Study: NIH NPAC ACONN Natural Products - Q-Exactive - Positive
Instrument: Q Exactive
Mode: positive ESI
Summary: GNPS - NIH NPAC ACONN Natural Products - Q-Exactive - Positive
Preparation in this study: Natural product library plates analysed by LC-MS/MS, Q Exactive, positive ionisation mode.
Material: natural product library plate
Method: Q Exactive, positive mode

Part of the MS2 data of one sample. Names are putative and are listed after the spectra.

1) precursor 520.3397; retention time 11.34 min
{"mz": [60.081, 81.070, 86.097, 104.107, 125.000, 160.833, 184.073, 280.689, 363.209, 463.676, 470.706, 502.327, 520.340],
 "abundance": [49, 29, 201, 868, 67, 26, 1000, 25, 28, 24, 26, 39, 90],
 "annotation": ["C3H10N+", "", "C5H12N+", "C5H14NO+", "C2H6O4P+", "", "C5H15NO4P+", "", "", "", "", "", "precursor"]}
2) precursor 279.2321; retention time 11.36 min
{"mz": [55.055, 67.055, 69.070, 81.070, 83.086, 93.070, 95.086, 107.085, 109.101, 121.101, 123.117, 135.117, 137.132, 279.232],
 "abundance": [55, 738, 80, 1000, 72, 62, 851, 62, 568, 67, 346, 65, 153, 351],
 "annotation": ["C4H7+", "C5H7+", "C5H9+", "C6H9+", "C6H11+", "C7H9+", "C7H11+", "C8H11+", "C8H13+", "C9H13+", "C9H15+", "C10H15+", "C10H17+", "precursor"]}
3) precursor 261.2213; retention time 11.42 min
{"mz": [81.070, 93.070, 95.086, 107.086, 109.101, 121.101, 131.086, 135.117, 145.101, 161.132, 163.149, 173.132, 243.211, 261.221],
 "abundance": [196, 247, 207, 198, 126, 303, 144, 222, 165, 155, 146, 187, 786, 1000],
 "annotation": ["C6H9+", "C7H9+", "C7H11+", "C8H11+", "C8H13+", "C9H13+", "C10H11+", "C10H15+", "C11H13+", "C12H17+", "C12H19+ (loss of C6H10O)", "C13H17+ (loss of C5H12O)", "C18H27+ (loss of H2O)", "precursor"]}
4) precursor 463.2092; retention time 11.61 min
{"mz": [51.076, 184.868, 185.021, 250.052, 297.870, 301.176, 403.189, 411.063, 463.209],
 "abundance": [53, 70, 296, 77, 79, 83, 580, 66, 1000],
 "annotation": ["", "", "C9H6NaO3+", "", "", "C17H26NaO3+", "C24H28NaO4+ (loss of C2H4O2)", "", "precursor"]}
5) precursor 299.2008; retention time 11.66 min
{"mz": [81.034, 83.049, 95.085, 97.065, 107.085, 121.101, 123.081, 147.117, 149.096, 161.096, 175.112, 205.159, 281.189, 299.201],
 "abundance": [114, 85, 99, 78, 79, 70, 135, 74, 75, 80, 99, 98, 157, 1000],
 "annotation": ["C5H5O+", "C5H7O+", "C7H11+", "C6H9O+", "C8H11+", "C9H13+", "C8H11O+", "C11H15+", "C10H13O+", "C11H13O+", "C12H15O+", "C14H21O+ (loss of C6H6O)", "C20H25O+ (loss of H2O)", "precursor"]}
6) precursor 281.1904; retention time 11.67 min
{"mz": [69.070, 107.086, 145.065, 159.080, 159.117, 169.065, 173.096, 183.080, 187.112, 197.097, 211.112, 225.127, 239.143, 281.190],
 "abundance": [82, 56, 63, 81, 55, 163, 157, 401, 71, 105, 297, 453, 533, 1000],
 "annotation": ["C5H9+", "C8H11+", "C10H9O+", "C11H11O+", "C12H15+", "C12H9O+", "C12H13O+", "C13H11O+ (loss of C7H14)", "C13H15O+ (loss of C7H10)", "C14H13O+ (loss of C6H12)", "C15H15O+ (loss of C5H10)", "C16H17O+ (loss of C4H8)", "C17H19O+ (loss of C3H6)", "precursor"]}
7) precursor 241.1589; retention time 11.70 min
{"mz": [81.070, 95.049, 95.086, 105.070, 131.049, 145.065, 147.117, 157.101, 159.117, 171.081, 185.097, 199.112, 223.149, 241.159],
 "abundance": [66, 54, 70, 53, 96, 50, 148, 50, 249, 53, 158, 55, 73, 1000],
 "annotation": ["C6H9+", "C6H7O+", "C7H11+", "C8H9+", "C9H7O+", "C10H9O+ (loss of C7H12)", "C11H15+ (loss of C6H6O)", "C12H13+ (loss of C5H8O)", "C12H15+ (loss of C5H6O)", "C12H11O+ (loss of C5H10)", "C13H13O+ (loss of C4H8)", "C14H15O+ (loss of C3H6)", "C17H19+ (loss of H2O)", "precursor"]}
8) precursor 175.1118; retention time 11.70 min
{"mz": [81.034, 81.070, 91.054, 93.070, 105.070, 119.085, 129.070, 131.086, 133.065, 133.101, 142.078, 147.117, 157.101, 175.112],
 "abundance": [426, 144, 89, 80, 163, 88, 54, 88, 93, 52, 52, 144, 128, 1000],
 "annotation": ["C5H5O+ (loss of C7H10)", "C6H9+ (loss of C6H6O)", "C7H7+ (loss of C5H8O)", "C7H9+ (loss of C5H6O)", "C8H9+ (loss of C4H6O)", "C9H11+ (loss of C3H4O)", "C10H9+ (loss of C2H6O)", "C10H11+ (loss of C2H4O)", "C9H9O+ (loss of C3H6)", "C10H13+ (loss of C2H2O)", "C11H10+•", "C11H15+ (loss of CO)", "C12H13+ (loss of H2O)", "precursor"]}
9) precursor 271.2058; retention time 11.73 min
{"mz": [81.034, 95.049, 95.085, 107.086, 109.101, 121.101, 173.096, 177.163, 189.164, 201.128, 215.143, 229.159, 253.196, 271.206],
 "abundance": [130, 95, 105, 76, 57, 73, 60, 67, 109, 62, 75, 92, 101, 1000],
 "annotation": ["C5H5O+", "C6H7O+", "C7H11+", "C8H11+", "C8H13+", "C9H13+", "C12H13O+ (loss of C7H14)", "C13H21+ (loss of C6H6O)", "C14H21+ (loss of C5H6O)", "C14H17O+ (loss of C5H10)", "C15H19O+ (loss of C4H8)", "C16H21O+ (loss of C3H6)", "C19H25+ (loss of H2O)", "precursor"]}
10) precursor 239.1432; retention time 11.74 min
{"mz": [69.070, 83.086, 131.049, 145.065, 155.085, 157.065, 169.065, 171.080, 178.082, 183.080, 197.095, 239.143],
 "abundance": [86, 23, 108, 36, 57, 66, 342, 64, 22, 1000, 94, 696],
 "annotation": ["C5H9+", "", "C9H7O+", "", "C12H11+ (loss of C5H8O)", "C11H9O+ (loss of C6H10)", "C12H9O+ (loss of C5H10)", "C12H11O+ (loss of C5H8)", "", "C13H11O+ (loss of C4H8)", "C14H13O+ (loss of C3H6)", "precursor"]}
11) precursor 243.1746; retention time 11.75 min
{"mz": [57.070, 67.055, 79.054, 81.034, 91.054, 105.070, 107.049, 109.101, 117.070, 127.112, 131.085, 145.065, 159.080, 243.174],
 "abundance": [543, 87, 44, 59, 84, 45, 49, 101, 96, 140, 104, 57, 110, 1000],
 "annotation": ["C4H9+", "C5H7+", "C6H7+", "C5H5O+", "C7H7+", "C8H9+", "C7H7O+", "C8H13+", "C9H9+", "C8H15O+", "C10H11+", "C10H9O+ (loss of C7H14)", "C11H11O+ (loss of C6H12)", "precursor"]}
12) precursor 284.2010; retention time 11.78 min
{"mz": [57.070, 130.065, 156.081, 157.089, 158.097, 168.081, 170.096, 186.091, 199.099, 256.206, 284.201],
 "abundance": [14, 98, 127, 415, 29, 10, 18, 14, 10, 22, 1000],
 "annotation": ["", "C9H8N+", "C11H10N+", "C11H11N+•", "C11H12N+", "", "C12H12N+", "", "", "C18H26N+ (loss of CO)", "precursor"]}

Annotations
1 (520.3397): Level 3: LPC 18:2 | C26H50NO7P | [M+H]+.
2 (279.2321): Ion formula C18H31O2+; adduct and structure open. Class: Fatty Acyls. Estimated probability 1.00.
3 (261.2213): Ion formula C18H29O+; adduct and structure open.
4 (463.2092): Ion formula C26H32NaO6+; adduct and structure open. Estimated probability 0.96.
Possible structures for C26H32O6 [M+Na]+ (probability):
CC(=O)OC(C)(C)C(=O)CCC(C)=CCCC(C)=CCOc1ccc2ccc(=O)oc2c1: 21%
CC(=O)OC(C=C(C)C(O)CC=C(C)C)CC(C)=CCOc1ccc2ccc(=O)oc2c1: 8%
CC(=O)OC(C)(C)C(=O)CC=C(C)CCCC(C)=CCOc1ccc2ccc(=O)oc2c1: 4%
none of these: 67%
5 (299.2008): Ion formula C20H27O2+; adduct and structure open. Estimated probability 1.00.
6 (281.1904): Ion formula C20H25O+; adduct and structure open. Estimated probability 0.99.
7 (241.1589): Ion formula C17H21O+; adduct and structure open.
Possible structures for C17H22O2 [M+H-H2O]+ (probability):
heptadeca-1,9,16-trien-4,6-diyne-3,11-diol, C=CCCCCC(O)C=CCC#CC#CC(O)C=C: 11%
none of these: 89%
8 (175.1118): Ion formula C12H15O+; adduct and structure open.
9 (271.2058): Ion formula C19H27O+; adduct and structure open.
10 (239.1432): Ion formula C17H19O+; adduct and structure open.
11 (243.1746): Ion formula C17H23O+; adduct and structure open. Estimated probability 1.00.
12 (284.2010): Likely formula C19H25NO ([M+H]+, ion C19H26NO+). Estimated probability 0.93.
